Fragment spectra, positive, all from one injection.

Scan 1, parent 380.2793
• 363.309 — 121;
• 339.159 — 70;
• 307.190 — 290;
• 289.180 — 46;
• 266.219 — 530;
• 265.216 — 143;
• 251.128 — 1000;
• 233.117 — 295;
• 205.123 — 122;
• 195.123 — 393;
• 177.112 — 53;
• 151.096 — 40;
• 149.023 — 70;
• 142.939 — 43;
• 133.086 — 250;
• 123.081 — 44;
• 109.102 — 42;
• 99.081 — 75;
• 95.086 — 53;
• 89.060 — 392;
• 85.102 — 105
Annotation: Ion C22H38NO4+, likely [M+NH4]+ of C22H34O4; structure open. Estimated probability 0.94. tR 641 s.
Peak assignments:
- m/z 307.190 C18H27O4+ loss of C4H11N
- m/z 251.128 C14H19O4+
- m/z 205.123 C13H17O2+
- m/z 151.096 C6H15O4+
- m/z 149.023 C8H5O3+
- m/z 109.102 C8H13+
- m/z 99.081 C6H11O+
- m/z 95.086 C7H11+
- m/z 85.102 C6H13+

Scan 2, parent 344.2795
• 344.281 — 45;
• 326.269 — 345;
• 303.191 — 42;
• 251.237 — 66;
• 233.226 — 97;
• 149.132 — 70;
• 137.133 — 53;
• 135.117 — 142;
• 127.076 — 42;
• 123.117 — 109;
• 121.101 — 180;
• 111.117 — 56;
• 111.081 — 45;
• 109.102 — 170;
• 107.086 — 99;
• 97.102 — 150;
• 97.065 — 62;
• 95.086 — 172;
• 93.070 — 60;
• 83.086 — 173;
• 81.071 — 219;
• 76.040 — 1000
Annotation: Ion formula C19H38NO4+; adduct and structure open. Estimated probability 1.00. tR 634 s.
Peak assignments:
- m/z 344.281 C19H38NO4+ (precursor)
- m/z 326.269 C19H36NO3+ loss of H2O
- m/z 149.132 C11H17+
- m/z 137.133 C10H17+
- m/z 135.117 C10H15+
- m/z 127.076 C7H11O2+
- m/z 123.117 C9H15+
- m/z 111.117 C8H15+
- m/z 111.081 C7H11O+
- m/z 109.102 C8H13+
- m/z 107.086 C8H11+
- m/z 97.102 C7H13+
- m/z 97.065 C6H9O+
- m/z 95.086 C7H11+
- m/z 93.070 C7H9+
- m/z 83.086 C6H11+
- m/z 81.071 C6H9+
- m/z 76.040 C2H6NO2+

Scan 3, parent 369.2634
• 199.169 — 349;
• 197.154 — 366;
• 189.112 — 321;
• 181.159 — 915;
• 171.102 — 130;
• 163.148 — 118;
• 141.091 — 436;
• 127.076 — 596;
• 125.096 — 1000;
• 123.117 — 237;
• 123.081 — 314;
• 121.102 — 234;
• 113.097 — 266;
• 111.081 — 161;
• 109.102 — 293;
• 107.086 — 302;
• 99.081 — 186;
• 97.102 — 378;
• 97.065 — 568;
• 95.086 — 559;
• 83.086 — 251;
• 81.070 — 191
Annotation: Ion C21H37O5+, likely [M+H]+ of C21H36O5; structure open. Estimated probability 0.84. tR 630 s.
Peak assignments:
- m/z 199.169 C12H23O2+
- m/z 197.154 C12H21O2+
- m/z 189.112 C9H17O4+
- m/z 181.159 C12H21O+
- m/z 171.102 C9H15O3+
- m/z 163.148 C12H19+
- m/z 141.091 C8H13O2+
- m/z 127.076 C7H11O2+
- m/z 125.096 C8H13O+
- m/z 123.117 C9H15+
- m/z 113.097 C7H13O+
- m/z 111.081 C7H11O+
- m/z 109.102 C8H13+
- m/z 107.086 C8H11+
- m/z 99.081 C6H11O+
- m/z 97.102 C7H13+
- m/z 97.065 C6H9O+
- m/z 95.086 C7H11+
- m/z 83.086 C6H11+
- m/z 81.070 C6H9+

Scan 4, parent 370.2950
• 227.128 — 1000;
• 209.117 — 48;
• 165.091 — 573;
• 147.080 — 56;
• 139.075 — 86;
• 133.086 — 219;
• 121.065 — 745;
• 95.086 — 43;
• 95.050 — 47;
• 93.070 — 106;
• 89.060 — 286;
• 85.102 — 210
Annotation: Ion C21H40NO4+, likely [M+NH4]+ of C21H36O4; structure open. Estimated probability 0.99. tR 639 s.
Peak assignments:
- m/z 227.128 C12H19O4+
- m/z 165.091 C10H13O2+
- m/z 147.080 C10H11O+
- m/z 139.075 C8H11O2+
- m/z 121.065 C8H9O+
- m/z 95.086 C7H11+
- m/z 95.050 C6H7O+
- m/z 93.070 C7H9+
- m/z 85.102 C6H13+
Structure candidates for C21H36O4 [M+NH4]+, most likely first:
- CCCCCCC(C)(C)c1ccc(OCCOCCOCCO)cc1 0.29
- other 0.71

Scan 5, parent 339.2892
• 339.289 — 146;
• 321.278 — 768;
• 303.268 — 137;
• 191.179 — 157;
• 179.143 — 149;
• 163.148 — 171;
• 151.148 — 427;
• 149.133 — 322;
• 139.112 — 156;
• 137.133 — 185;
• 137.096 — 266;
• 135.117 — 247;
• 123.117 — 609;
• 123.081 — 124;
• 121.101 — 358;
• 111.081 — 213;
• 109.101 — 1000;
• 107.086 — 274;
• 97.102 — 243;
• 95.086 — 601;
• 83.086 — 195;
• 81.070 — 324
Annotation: Ion formula C21H39O3+; adduct and structure open. Estimated probability 0.99. tR 643 s.
Peak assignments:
- m/z 339.289 C21H39O3+ (precursor)
- m/z 303.268 C21H35O+ loss of 2 H2O
- m/z 191.179 C14H23+
- m/z 179.143 C12H19O+
- m/z 163.148 C12H19+
- m/z 151.148 C11H19+
- m/z 149.133 C11H17+
- m/z 139.112 C9H15O+
- m/z 137.133 C10H17+
- m/z 135.117 C10H15+
- m/z 123.117 C9H15+
- m/z 111.081 C7H11O+
- m/z 109.101 C8H13+
- m/z 107.086 C8H11+
- m/z 97.102 C7H13+
- m/z 95.086 C7H11+
- m/z 83.086 C6H11+
- m/z 81.070 C6H9+

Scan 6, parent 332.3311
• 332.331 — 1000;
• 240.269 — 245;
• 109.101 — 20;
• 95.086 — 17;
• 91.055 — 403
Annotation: Ion formula C23H42N+; adduct and structure open. Estimated probability 1.00. tR 635 s.
Peak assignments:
- m/z 332.331 C23H42N+ (precursor)
- m/z 240.269 C16H34N+ loss of C7H8
- m/z 109.101 C8H13+
- m/z 95.086 C7H11+
- m/z 91.055 C7H7+

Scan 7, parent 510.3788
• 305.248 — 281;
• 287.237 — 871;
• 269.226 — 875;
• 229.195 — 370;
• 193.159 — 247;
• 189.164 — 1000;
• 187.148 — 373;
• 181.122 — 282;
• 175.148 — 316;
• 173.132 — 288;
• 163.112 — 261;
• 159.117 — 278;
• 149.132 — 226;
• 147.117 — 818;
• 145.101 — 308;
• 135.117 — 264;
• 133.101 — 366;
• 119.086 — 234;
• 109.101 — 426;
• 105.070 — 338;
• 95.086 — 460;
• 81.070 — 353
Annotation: Ion formula C29H52NO6+; adduct and structure open. Estimated probability 0.98. tR 646 s.
Peak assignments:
- m/z 305.248 C20H33O2+
- m/z 269.226 C20H29+
- m/z 229.195 C17H25+
- m/z 193.159 C13H21O+
- m/z 189.164 C14H21+
- m/z 187.148 C14H19+
- m/z 181.122 C11H17O2+
- m/z 175.148 C13H19+
- m/z 173.132 C13H17+
- m/z 163.112 C11H15O+
- m/z 159.117 C12H15+
- m/z 149.132 C11H17+
- m/z 147.117 C11H15+
- m/z 145.101 C11H13+
- m/z 135.117 C10H15+
- m/z 133.101 C10H13+
- m/z 119.086 C9H11+
- m/z 109.101 C8H13+
- m/z 105.070 C8H9+
- m/z 95.086 C7H11+
- m/z 81.070 C6H9+

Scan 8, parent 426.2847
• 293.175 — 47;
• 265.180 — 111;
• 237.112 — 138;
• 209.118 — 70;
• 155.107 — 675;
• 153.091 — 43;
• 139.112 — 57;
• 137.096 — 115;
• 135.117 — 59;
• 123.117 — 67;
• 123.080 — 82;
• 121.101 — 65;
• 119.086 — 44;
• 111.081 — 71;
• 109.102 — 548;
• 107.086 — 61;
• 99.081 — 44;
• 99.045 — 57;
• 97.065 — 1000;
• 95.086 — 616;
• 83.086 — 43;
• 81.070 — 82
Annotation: Tentative composition C23H40NO6+. Estimated probability 0.84. tR 634 s.
Peak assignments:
- m/z 293.175 C17H25O4+
- m/z 265.180 C16H25O3+
- m/z 237.112 C13H17O4+
- m/z 209.118 C12H17O3+
- m/z 155.107 C9H15O2+
- m/z 153.091 C9H13O2+
- m/z 139.112 C9H15O+
- m/z 135.117 C10H15+
- m/z 123.117 C9H15+
- m/z 119.086 C9H11+
- m/z 111.081 C7H11O+
- m/z 109.102 C8H13+
- m/z 107.086 C8H11+
- m/z 99.081 C6H11O+
- m/z 99.045 C5H7O2+
- m/z 97.065 C6H9O+
- m/z 95.086 C7H11+
- m/z 83.086 C6H11+
- m/z 81.070 C6H9+

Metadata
Acquired on: Q Exactive
Run type: blank
Method: positive mode
Dataset: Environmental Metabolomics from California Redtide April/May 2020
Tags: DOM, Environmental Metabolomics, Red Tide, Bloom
